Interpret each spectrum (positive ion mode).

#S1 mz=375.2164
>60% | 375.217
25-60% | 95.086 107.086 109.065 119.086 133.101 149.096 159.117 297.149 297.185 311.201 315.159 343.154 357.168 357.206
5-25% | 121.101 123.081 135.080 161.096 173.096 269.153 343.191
The ion is C22H31O5+. RT = 530 s

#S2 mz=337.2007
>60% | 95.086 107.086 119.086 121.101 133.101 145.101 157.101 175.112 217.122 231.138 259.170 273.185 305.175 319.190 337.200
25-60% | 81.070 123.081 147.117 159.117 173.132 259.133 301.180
The ion is C19H29O5+. RT = 531 s

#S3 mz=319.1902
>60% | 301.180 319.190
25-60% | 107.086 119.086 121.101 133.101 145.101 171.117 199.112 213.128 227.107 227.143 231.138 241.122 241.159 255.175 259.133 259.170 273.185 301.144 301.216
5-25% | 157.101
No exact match. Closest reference: parthenolide, C=C1C(=O)OC2C1CCC(C)=CCCC1(C)OC21 ([M+H]+ 249.1485), shifted by +70.0419 (+C4H6O). 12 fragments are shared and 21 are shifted. That gives C19H26O4 ([M+H]+). The scaffold is a hypothesis. Co-elutes with S2, which gives this ion as a fragment: possibly formed in the source. RT = 531 s

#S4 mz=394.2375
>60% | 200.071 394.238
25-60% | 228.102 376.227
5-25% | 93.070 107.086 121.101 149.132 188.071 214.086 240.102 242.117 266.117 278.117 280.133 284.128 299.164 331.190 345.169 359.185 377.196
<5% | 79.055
The ion is C25H32NO3+. RT = 532 s

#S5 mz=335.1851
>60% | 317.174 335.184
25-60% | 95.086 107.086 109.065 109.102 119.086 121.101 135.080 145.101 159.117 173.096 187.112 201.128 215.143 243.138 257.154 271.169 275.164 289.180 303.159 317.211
The ion is C19H27O5+. RT = 532 s

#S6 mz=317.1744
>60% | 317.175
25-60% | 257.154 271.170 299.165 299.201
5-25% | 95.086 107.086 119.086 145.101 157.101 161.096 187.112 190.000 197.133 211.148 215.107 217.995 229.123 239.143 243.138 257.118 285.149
The ion is C19H25O4+. Possibly an in-source product of S5. RT = 533 s

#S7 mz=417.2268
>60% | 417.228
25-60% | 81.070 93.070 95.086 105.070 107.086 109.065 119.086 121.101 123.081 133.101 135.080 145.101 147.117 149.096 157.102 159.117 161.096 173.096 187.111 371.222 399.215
The ion is C24H33O6+. RT = 549 s

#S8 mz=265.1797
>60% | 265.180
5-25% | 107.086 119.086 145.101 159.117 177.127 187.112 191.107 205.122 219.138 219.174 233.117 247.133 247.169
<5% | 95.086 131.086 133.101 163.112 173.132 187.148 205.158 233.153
The ion is C16H25O3+. RT = 550 s

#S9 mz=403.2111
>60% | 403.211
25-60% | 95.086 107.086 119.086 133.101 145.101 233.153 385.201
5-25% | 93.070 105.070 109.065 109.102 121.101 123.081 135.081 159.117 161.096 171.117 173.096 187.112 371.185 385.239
The ion is C23H31O6+. RT = 554 s

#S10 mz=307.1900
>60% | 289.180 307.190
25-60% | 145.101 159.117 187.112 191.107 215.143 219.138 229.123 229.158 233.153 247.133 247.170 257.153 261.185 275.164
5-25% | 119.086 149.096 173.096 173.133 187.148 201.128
Level 3: related to the [M+H]+ ion of parthenolide, C=C1C(=O)OC2C1CCC(C)=CCCC1(C)OC21, with +C3H6O (+58.0419 Da). 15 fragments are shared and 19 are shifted. Formula C18H26O4, [M+H]+. The link is tentative. RT = 561 s

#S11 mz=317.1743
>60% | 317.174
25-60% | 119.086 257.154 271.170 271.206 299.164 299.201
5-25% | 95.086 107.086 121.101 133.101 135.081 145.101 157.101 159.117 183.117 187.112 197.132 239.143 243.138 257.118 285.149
The ion is C19H25O4+. RT = 561 s

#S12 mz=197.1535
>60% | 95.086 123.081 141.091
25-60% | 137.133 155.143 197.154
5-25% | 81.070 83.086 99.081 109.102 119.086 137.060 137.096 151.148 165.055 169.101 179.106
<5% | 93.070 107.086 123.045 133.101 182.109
The ion is C12H21O2+. RT = 564 s

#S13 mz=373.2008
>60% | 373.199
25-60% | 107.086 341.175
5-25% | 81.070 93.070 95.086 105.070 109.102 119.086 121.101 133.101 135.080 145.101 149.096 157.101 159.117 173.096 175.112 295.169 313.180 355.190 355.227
The ion is C22H29O5+. RT = 571 s

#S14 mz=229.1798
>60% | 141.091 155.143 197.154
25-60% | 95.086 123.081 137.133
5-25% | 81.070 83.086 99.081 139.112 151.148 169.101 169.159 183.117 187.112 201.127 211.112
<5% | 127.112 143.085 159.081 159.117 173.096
C13H25O3+; most likely C13H24O3 as [M+H]+. No structure assigned. RT = 573 s

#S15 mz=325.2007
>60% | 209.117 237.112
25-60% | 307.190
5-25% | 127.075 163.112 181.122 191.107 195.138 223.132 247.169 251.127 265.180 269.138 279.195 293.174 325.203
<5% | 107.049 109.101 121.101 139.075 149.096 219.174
The ion is C18H29O5+. RT = 576 s

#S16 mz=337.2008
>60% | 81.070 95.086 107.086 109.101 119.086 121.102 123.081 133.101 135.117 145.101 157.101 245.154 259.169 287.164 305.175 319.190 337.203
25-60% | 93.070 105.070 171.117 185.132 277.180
The ion is C19H29O5+. RT = 580 s

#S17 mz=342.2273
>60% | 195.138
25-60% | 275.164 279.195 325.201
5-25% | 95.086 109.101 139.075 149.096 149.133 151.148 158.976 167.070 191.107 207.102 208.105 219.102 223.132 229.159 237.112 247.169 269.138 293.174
C18H32NO5+; most likely C18H28O5 as [M+NH4]+. No structure assigned. RT = 586 s

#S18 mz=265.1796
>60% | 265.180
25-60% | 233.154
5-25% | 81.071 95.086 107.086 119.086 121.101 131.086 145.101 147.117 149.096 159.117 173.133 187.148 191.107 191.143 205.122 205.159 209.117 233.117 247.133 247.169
C16H25O3+; most likely C16H24O3 as [M+H]+. No structure assigned. RT = 589 s

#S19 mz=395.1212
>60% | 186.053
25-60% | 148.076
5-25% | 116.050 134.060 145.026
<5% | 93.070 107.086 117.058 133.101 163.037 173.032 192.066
[M+H]+, C19H17F3N2O4, CON=C(C(=O)O)c1ccccc1CON=C(C)c1cccc(C(F)(F)F)c1, Trifloxystrobin CGA 321113 [level 2]. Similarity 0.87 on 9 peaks. RT = 590 s

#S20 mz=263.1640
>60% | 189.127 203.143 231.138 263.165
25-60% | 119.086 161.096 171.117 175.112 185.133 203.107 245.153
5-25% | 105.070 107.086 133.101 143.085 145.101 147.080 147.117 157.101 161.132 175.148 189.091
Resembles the [M+H]+ spectrum of Damsin (C=C1C(=O)OC2C1CCC(C)C1CCC(=O)C12C, m/z 249.1485); the precursor differs by +CH2. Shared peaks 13, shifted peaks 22. Formula C16H22O3, [M+H]+. Most simply one more CH2 (methylated form or homolog), position undetermined. The link is tentative. RT = 591 s

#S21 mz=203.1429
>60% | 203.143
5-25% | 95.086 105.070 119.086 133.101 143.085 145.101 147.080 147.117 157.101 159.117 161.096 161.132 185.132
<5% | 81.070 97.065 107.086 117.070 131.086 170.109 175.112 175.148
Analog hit: 3-(2-methylpropyl)-3a,4,5,6-tetrahydro-2-benzofuran-1(3h)-one | CC(C)CC1OC(=O)C2=CCCCC21 | [M+H-H2O]+ | delta +26.0157 | +C2H2. (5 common, 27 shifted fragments) That gives C14H19O+. Reads as C2H2 more (two carbons and a double bond). Treat the relationship as a lead only. RT = 596 s

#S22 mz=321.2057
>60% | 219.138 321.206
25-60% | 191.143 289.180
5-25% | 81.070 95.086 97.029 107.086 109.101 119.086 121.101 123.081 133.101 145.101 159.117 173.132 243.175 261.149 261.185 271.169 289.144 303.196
The ion is C19H29O4+. RT = 597 s

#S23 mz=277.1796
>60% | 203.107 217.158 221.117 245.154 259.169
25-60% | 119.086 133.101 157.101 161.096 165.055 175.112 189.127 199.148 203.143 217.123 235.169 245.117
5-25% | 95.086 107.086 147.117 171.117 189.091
No annotation. RT = 600 s

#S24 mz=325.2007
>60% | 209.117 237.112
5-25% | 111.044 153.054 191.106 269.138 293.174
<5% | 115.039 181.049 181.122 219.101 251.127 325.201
Ion formula probably C18H29O5+. RT = 600 s

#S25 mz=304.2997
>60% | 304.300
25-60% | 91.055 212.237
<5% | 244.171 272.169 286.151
The ion is C21H38N+. Class: Benzene and substituted derivatives. RT = 602 s

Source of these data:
Source given for the study: environmental samples
Acquired on: Q Exactive
Study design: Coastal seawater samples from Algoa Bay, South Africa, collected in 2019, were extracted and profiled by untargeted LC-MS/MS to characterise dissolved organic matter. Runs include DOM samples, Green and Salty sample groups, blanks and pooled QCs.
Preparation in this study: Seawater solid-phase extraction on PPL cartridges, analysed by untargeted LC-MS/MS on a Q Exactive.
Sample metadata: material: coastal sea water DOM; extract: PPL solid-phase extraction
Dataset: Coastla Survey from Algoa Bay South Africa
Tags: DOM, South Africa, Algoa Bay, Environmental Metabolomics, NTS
